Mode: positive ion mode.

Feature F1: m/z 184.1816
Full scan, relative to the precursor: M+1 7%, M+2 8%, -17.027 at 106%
strong (>30%): 72.081 [C4H10N+] 113.108 [C6H13N2+ (C4H9N lost)]
medium (5-30%): 96.081 [C6H10N+ (C4H12N2 lost)] 139.123 [C8H15N2+ (C2H7N lost)] 184.183 [C10H22N3+ (precursor)]
weak (<5%): 51.034 93.098
Assignment: The ion is C10H22N3+. Confidence 1.00. RT = 820 s Collision energy 30.

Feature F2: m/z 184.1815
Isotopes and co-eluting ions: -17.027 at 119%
strong (>30%): 72.081 [C4H10N+] 113.108 [C6H13N2+ (C4H9N lost)]
medium (5-30%): 96.081 [C6H10N+ (C4H12N2 lost)]
weak (<5%): 87.966 139.124 [C8H15N2+ (C2H7N lost)] 156.975 184.183 [C10H22N3+ (precursor)]
Assignment: The ion is C10H22N3+. Confidence 1.00. RT = 816 s Collision energy 30.

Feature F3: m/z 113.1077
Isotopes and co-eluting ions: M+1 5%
strong (>30%): 70.065 [C4H8N+ (C2H5N lost)] 96.081 [C6H10N+ (NH3 lost)] 113.108 [C6H13N2+ (precursor)]
medium (5-30%): 58.066 [C3H8N+ (C3H5N lost)]
weak (<5%): 56.050 72.081 [C4H10N+ (C2H3N lost)] 79.054
Assignment: The ion is C6H13N2+. Confidence 1.00. RT = 820 s Collision energy 30.

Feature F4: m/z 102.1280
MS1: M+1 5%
strong (>30%): 102.128 [C6H16N+ (precursor)]
medium (5-30%): 58.066 [C3H8N+ (C3H8 lost)] 60.081 [C3H10N+ (C3H6 lost)] 74.097 [C4H12N+ (C2H4 lost)]
weak (<5%): 72.081 [C4H10N+ (C2H6 lost)] 74.060
Assignment: The ion is C6H16N+. Class: Organonitrogen compounds. Confidence 1.00. RT = 818 s Collision energy 30.

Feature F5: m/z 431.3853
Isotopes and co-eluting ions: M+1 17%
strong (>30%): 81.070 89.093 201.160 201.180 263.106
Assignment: No annotation. RT = 817 s Collision energy 30.

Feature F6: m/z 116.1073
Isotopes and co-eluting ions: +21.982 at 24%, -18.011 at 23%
strong (>30%): 72.081 [C4H10N+ (C2H4O lost)] 74.097 [C4H12N+ (C2H2O lost)] 98.096 [C6H12N+ (H2O lost)]
medium (5-30%): 111.045 116.107 [C6H14NO+ (precursor)]
Assignment: The ion is C6H14NO+. Confidence 1.00. RT = 818 s Collision energy 30.

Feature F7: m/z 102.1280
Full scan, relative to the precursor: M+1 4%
strong (>30%): 102.128 [C6H16N+ (precursor)]
medium (5-30%): 60.081 [C3H10N+ (C3H6 lost)] 74.097 [C4H12N+ (C2H4 lost)]
weak (<5%): 58.066 [C3H8N+ (C3H8 lost)] 72.081 [C4H10N+ (C2H6 lost)] 74.060 79.904
Assignment: The ion is C6H16N+. Class: Organonitrogen compounds. Confidence 1.00. RT = 815 s Collision energy 30.

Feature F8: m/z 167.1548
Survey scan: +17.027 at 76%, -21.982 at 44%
strong (>30%): 167.155 [C10H19N2+ (precursor)]
medium (5-30%): 125.108 [C7H13N2+ (C3H6 lost)]
weak (<5%): 70.065 [C4H8N+ (C6H11N lost)] 84.960 139.123 [C8H15N2+ (C2H4 lost)] 149.096
Assignment: The ion is C10H19N2+. Confidence 1.00. RT = 817 s Collision energy 30.

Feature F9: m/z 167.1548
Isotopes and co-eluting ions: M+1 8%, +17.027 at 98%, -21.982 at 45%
strong (>30%): 167.155 [C10H19N2+ (precursor)]
medium (5-30%): 125.108 [C7H13N2+ (C3H6 lost)]
weak (<5%): 84.960 102.971 122.096 [C8H12N+ (C2H7N lost)]
Assignment: The ion is C10H19N2+. Confidence 0.99. RT = 820 s Collision energy 30.

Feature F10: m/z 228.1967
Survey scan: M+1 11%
strong (>30%): 83.086 [C6H11+] 95.086 [C7H11+] 109.102 [C8H13+] 141.001 170.027 175.149 [C13H19+ (2 H2O + NH3 lost)]
medium (5-30%): 67.054 [C5H7+] 69.070 [C5H9+] 81.070 [C6H9+] 97.101 [C7H13+] 151.148 [C11H19+ (C2H7NO2 lost)] 172.043 193.160 228.197 [C13H26NO2+ (precursor)]
Assignment: The ion is C13H26NO2+. Confidence 1.00. RT = 817 s Collision energy 30.

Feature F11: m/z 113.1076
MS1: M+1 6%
strong (>30%): 70.065 [C4H8N+ (C2H5N lost)] 96.081 [C6H10N+ (NH3 lost)] 113.108 [C6H13N2+ (precursor)]
medium (5-30%): 58.066 [C3H8N+ (C3H5N lost)] 72.081 [C4H10N+ (C2H3N lost)]
weak (<5%): 56.050 79.054 81.058
Assignment: The ion is C6H13N2+. Confidence 1.00. RT = 816 s Collision energy 30.

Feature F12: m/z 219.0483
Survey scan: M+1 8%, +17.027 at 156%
strong (>30%): 95.049 [C6H7O+] 141.001 [C6H5O2S+ (C6H6 lost)] 219.048 [C12H11O2S+ (precursor)]
medium (5-30%): 53.039 [C4H5+] 82.945 105.045
Assignment: Likely formula C12H10O2S ([M+H]+, ion C12H11O2S+). Class: Benzene and substituted derivatives. Confidence 1.00. RT = 818 s Collision energy 30.
Chance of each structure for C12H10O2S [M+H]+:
Diphenylsulfone, O=S(=O)(c1ccccc1)c1ccccc1 0.47
something else 0.53

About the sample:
Source: Homo sapiens
Instrument: Thermo Q Exactive Plus Orbitrap
Run details: material: jejunum lumen supernatant; time: time point 3; method: HILIC, positive mode; factor: Time point 3
Data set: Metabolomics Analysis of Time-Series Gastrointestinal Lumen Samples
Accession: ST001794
